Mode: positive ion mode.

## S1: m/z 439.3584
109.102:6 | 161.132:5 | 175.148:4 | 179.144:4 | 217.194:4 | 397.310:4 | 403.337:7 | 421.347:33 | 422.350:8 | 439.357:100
Main product ions: 421.347 C30H45O+, 403.337 C30H43+, 397.310 C27H41O2+, 217.194 C16H25+, 179.144 C12H19O+, 109.102 C8H13+. Composition C30H47O2+; not identified further. Likely class: Prenol lipids. tR 489 s.

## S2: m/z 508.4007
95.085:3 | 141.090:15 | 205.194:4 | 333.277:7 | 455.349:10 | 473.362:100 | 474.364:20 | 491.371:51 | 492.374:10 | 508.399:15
Assigned ions: 491.371 C30H51O5+, 473.362 C30H49O4+, 141.090 C8H13O2+. C30H54NO5+; most likely C30H50O5 as [M+NH4]+. No structure assigned. tR 533 s.

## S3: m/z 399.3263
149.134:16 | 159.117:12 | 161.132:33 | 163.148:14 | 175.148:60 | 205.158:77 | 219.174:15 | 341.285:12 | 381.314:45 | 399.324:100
Main product ions: 381.314 C27H41O+, 341.285 C24H37O+, 219.174 C15H23O+, 205.158 C14H21O+, 159.117 C12H15+. Composition C27H43O2+; not identified further. tR 514 s.

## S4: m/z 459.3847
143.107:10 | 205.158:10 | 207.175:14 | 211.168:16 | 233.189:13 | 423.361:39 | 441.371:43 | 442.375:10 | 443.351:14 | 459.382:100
Fragment formulas: 443.351 C29H47O3+, 441.371 C30H49O2+, 423.361 C30H47O+, 233.189 C16H25O+, 211.168 C13H23O2+, 207.175 C14H23O+. Composition C30H51O3+; not identified further. tR 547 s.

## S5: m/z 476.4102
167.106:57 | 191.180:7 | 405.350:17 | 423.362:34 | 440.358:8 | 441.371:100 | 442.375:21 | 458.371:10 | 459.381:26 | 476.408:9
Main product ions: 459.381 C30H51O3+, 441.371 C30H49O2+, 423.362 C30H47O+, 405.350 C30H45+, 191.180 C14H23+, 167.106 C10H15O2+. Composition C30H54NO3+; not identified further. tR 587 s.

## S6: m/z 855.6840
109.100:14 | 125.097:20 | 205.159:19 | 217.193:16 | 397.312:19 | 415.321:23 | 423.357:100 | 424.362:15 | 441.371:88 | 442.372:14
Unknown. tR 537 s.

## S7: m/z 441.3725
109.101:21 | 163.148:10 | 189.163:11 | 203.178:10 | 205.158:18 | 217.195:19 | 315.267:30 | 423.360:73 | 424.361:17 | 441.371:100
Fragments: 423.360 C30H47O+, 315.267 C22H35O+, 109.101 C8H13+. Composition C30H49O2+; not identified further. Likely class: Prenol lipids. Co-elutes with S6, which gives this ion as a fragment: possibly formed in the source. tR 534 s.

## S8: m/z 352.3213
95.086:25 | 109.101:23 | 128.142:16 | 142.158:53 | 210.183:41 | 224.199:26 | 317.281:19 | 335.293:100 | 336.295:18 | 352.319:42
Fragment formulas: 335.293 C22H39O2+, 142.158 C9H20N+. Composition C22H42NO2+; not identified further. tR 565 s.

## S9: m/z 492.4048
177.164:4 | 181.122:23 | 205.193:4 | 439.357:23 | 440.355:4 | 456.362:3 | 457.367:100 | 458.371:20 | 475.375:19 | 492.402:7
Peaks explained: 457.367 C30H49O3+, 439.357 C30H47O2+, 181.122 C11H17O2+, 177.164 C13H21+. C30H54NO4+; most likely C30H50O4 as [M+NH4]+. No structure assigned. tR 592 s.

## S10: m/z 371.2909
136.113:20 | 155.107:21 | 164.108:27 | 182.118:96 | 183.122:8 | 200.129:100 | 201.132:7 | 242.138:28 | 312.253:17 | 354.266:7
Peaks explained: 242.138 C12H20NO4+, 200.129 C10H18NO3+, 182.118 C10H16NO2+. Composition C20H39N2O4+; not identified further. Likely class: Fatty Acyls. tR 527 s.

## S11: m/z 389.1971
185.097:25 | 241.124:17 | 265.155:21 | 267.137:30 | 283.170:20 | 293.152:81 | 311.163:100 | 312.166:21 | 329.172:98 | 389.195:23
Main product ions: 311.163 C20H23O3+, 293.152 C20H21O2+, 267.137 C18H19O2+, 185.097 C13H13O+. C22H29O6+; most likely C22H28O6 as [M+H]+. No structure assigned. Likely class: Prenol lipids. tR 577 s.

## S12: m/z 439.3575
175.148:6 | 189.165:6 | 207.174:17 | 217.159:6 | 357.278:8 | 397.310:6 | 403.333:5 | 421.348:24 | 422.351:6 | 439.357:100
Fragments: 421.348 C30H45O+, 207.174 C14H23O+. Composition C30H47O2+; not identified further. tR 518 s.

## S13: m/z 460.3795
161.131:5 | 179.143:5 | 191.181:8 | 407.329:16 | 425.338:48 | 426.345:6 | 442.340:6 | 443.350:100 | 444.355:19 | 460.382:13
Peaks explained: 443.350 C29H47O3+, 407.329 C29H43O+, 179.143 C12H19O+. C29H50NO3+; most likely C29H46O3 as [M+NH4]+. No structure assigned. tR 558 s.

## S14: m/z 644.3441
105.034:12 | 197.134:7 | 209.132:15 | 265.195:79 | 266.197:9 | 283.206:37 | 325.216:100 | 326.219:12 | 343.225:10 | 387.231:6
Peaks explained: 325.216 C22H29O2+, 283.206 C20H27O+, 265.195 C20H25+. C35H50NO10+; most likely C35H46O10 as [M+NH4]+. No structure assigned. tR 506 s.

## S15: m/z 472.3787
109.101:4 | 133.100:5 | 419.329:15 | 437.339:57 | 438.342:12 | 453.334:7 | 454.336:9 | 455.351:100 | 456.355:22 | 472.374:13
Assigned ions: 455.351 C30H47O3+, 437.339 C30H45O2+, 419.329 C30H43O+, 109.101 C8H13+. C30H50NO3+; most likely C30H46O3 as [M+NH4]+. No structure assigned. tR 562 s.

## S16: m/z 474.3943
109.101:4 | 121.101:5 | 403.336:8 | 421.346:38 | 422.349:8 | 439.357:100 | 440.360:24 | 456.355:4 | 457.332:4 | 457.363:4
Fragment formulas: 439.357 C30H47O2+, 421.346 C30H45O+. C30H52NO3+; most likely C30H48O3 as [M+NH4]+. No structure assigned. tR 490 s.

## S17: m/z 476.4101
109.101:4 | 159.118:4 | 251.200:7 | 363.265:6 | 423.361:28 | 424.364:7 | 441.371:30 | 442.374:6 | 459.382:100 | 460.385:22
Peaks explained: 459.382 C30H51O3+, 441.371 C30H49O2+, 423.361 C30H47O+, 251.200 C16H27O2+. C30H54NO3+; most likely C30H50O3 as [M+NH4]+. No structure assigned. tR 551 s.

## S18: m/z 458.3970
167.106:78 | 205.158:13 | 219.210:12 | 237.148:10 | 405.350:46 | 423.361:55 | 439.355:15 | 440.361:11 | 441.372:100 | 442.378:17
Fragments: 441.372 C30H49O2+, 423.361 C30H47O+, 167.106 C10H15O2+. C30H52NO2+; most likely C30H48O2 as [M+NH4]+. No structure assigned. tR 588 s.

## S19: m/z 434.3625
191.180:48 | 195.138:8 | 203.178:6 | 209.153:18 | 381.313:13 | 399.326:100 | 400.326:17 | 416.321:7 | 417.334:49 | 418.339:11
C27H48NO3+; most likely C27H44O3 as [M+NH4]+. No structure assigned. tR 489 s.

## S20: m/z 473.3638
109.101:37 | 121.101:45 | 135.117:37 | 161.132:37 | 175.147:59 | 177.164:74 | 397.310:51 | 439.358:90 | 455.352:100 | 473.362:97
Peaks explained: 455.352 C30H47O3+, 397.310 C27H41O2+, 177.164 C13H21+, 109.101 C8H13+. Composition C30H49O4+; not identified further. Likely class: Prenol lipids. tR 503 s.

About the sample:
Source given for the study: eudicotyledons
Acquired on: Maxis II q-TOF
Preparation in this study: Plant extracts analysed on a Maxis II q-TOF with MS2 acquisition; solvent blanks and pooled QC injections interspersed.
Project: Various plant parts
Keywords: Euphorbia, LC-MS
Repository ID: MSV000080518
